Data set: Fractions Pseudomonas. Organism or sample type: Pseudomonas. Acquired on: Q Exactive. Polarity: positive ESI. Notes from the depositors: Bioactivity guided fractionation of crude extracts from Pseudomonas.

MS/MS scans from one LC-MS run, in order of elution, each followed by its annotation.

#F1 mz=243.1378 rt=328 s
STRONG, 25-100% at m/z 243.1390 [precursor], 225.1276 [C16H17O+ (loss of H2O)], 207.1169 [C16H15+ (loss of 2 H2O)], 183.1165 [C14H15+ (loss of C2H4O2)], 181.1008 [C14H13+ (loss of C2H6O2)], 169.1011 [C13H13+ (loss of C3H6O2)], 155.0854 [C12H11+ (loss of C4H8O2)], 143.0855 [C11H11+], 141.0696 [C11H9+], 129.0697 [C10H9+].
MEDIUM, 5-25% at m/z 197.1313 [C15H17+ (loss of CH2O2)], 183.0801 [C13H11O+ (loss of C3H8O)], 179.0854 [C14H11+ (loss of C2H8O2)], 165.0695 [C13H9+ (loss of C3H10O2)].
Annotation: Ion formula C16H19O2+; adduct and structure open. (p = 1.00)

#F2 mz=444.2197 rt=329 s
STRONG, 25-100% at m/z 426.2094 [C25H32NO3S+ (loss of H2O)], 208.0425 [C10H10NO2S+], 190.0318 [C10H8NOS+].
MEDIUM, 5-25% at m/z 444.2209 [precursor], 273.1844 [C18H25O2+], 178.0318 [C9H8NOS+], 120.0442 [C7H6NO+].
WEAK, 0-5% at m/z 249.1843, 237.1842, 231.0592, 203.1063, 165.0907, 163.0212, 153.0908.
Annotation: Ion C25H34NO4S+, likely [M+H]+ of C25H33NO4S; structure open. (p = 0.97)

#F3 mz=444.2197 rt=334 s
STRONG, 25-100% at m/z 426.2094 [C25H32NO3S+ (loss of H2O)], 208.0426 [C10H10NO2S+], 190.0319 [C10H8NOS+].
MEDIUM, 5-25% at m/z 444.2191 [precursor], 273.1843 [C18H25O2+], 178.0320 [C9H8NOS+], 120.0442 [C7H6NO+].
WEAK, 0-5% at m/z 249.1846, 237.1844, 231.0586, 203.1065, 165.0908, 163.0206, 153.0907.
Annotation: Ion C25H34NO4S+, likely [M+H]+ of C25H33NO4S; structure open. (p = 0.97)

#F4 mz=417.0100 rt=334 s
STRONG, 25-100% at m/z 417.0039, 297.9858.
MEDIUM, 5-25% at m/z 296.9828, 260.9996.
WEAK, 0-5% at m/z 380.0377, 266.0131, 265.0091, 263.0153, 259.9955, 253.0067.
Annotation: No annotation.

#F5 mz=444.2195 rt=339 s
STRONG, 25-100% at m/z 426.2093 [C25H32NO3S+ (loss of H2O)], 208.0424 [C10H10NO2S+], 190.0318 [C10H8NOS+].
MEDIUM, 5-25% at m/z 444.2195 [precursor], 273.1842 [C18H25O2+], 178.0318 [C9H8NOS+], 120.0443 [C7H6NO+].
WEAK, 0-5% at m/z 249.1844, 237.1840, 165.0907, 163.0215.
Annotation: Ion C25H34NO4S+, likely [M+H]+ of C25H33NO4S; structure open. (p = 0.97)

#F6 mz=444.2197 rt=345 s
STRONG, 25-100% at m/z 426.2091 [C25H32NO3S+ (loss of H2O)], 208.0424 [C10H10NO2S+], 190.0318 [C10H8NOS+].
MEDIUM, 5-25% at m/z 444.2214 [precursor], 273.1841 [C18H25O2+], 178.0319 [C9H8NOS+], 120.0442 [C7H6NO+].
WEAK, 0-5% at m/z 249.1847, 237.1840, 221.1532, 203.1062, 165.0911, 163.0209, 137.0593.
Annotation: Ion C25H34NO4S+, likely [M+H]+ of C25H33NO4S; structure open. (p = 0.97)

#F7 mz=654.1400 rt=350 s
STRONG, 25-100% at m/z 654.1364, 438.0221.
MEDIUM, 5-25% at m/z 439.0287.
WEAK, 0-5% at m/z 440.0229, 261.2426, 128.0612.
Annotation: No confident match or formula.

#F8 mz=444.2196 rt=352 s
STRONG, 25-100% at m/z 426.2090 [C25H32NO3S+ (loss of H2O)], 208.0423 [C10H10NO2S+], 190.0318 [C10H8NOS+].
MEDIUM, 5-25% at m/z 444.2189 [precursor], 428.9914, 273.1839 [C18H25O2+], 178.0317 [C9H8NOS+], 120.0441 [C7H6NO+].
WEAK, 0-5% at m/z 249.1851, 237.1857, 203.1068, 165.0911, 163.0209, 153.0908.
Annotation: Ion C25H34NO4S+, likely [M+H]+ of C25H33NO4S; structure open. (p = 0.97)

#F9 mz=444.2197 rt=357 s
STRONG, 25-100% at m/z 426.2090 [C25H32NO3S+ (loss of H2O)], 208.0423 [C10H10NO2S+], 190.0318 [C10H8NOS+].
MEDIUM, 5-25% at m/z 444.2202 [precursor], 273.1837 [C18H25O2+], 178.0318 [C9H8NOS+], 120.0442 [C7H6NO+].
WEAK, 0-5% at m/z 249.1846, 237.1850, 221.1537, 203.1054, 165.0908, 163.0210, 153.0907.
Annotation: Ion C25H34NO4S+, likely [M+H]+ of C25H33NO4S; structure open. (p = 0.97)

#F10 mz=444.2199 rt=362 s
STRONG, 25-100% at m/z 426.2092 [C25H32NO3S+ (loss of H2O)], 208.0424 [C10H10NO2S+], 190.0318 [C10H8NOS+].
MEDIUM, 5-25% at m/z 444.2199 [precursor], 273.1841 [C18H25O2+], 178.0317 [C9H8NOS+], 120.0442 [C7H6NO+].
WEAK, 0-5% at m/z 249.1852, 237.1848, 231.0595, 203.1063, 165.0909, 163.0213, 153.0908.
Annotation: Ion C25H34NO4S+, likely [M+H]+ of C25H33NO4S; structure open. (p = 0.97)

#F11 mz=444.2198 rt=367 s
STRONG, 25-100% at m/z 426.2090 [C25H32NO3S+ (loss of H2O)], 208.0424 [C10H10NO2S+], 190.0318 [C10H8NOS+].
MEDIUM, 5-25% at m/z 444.2191 [precursor], 273.1846 [C18H25O2+], 178.0318 [C9H8NOS+], 120.0442 [C7H6NO+].
WEAK, 0-5% at m/z 249.1846, 237.1850, 203.1065, 165.0905.
Annotation: Ion C25H34NO4S+, likely [M+H]+ of C25H33NO4S; structure open. (p = 0.97)

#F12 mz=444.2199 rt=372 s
STRONG, 25-100% at m/z 426.2091 [C25H32NO3S+ (loss of H2O)], 208.0424 [C10H10NO2S+], 190.0318 [C10H8NOS+].
MEDIUM, 5-25% at m/z 444.2196 [precursor], 178.0317 [C9H8NOS+], 120.0442 [C7H6NO+].
WEAK, 0-5% at m/z 273.1843 [C18H25O2+], 249.1849, 237.1853, 203.1056, 165.0907, 163.0208.
Annotation: Ion C25H34NO4S+, likely [M+H]+ of C25H33NO4S; structure open. (p = 0.97)
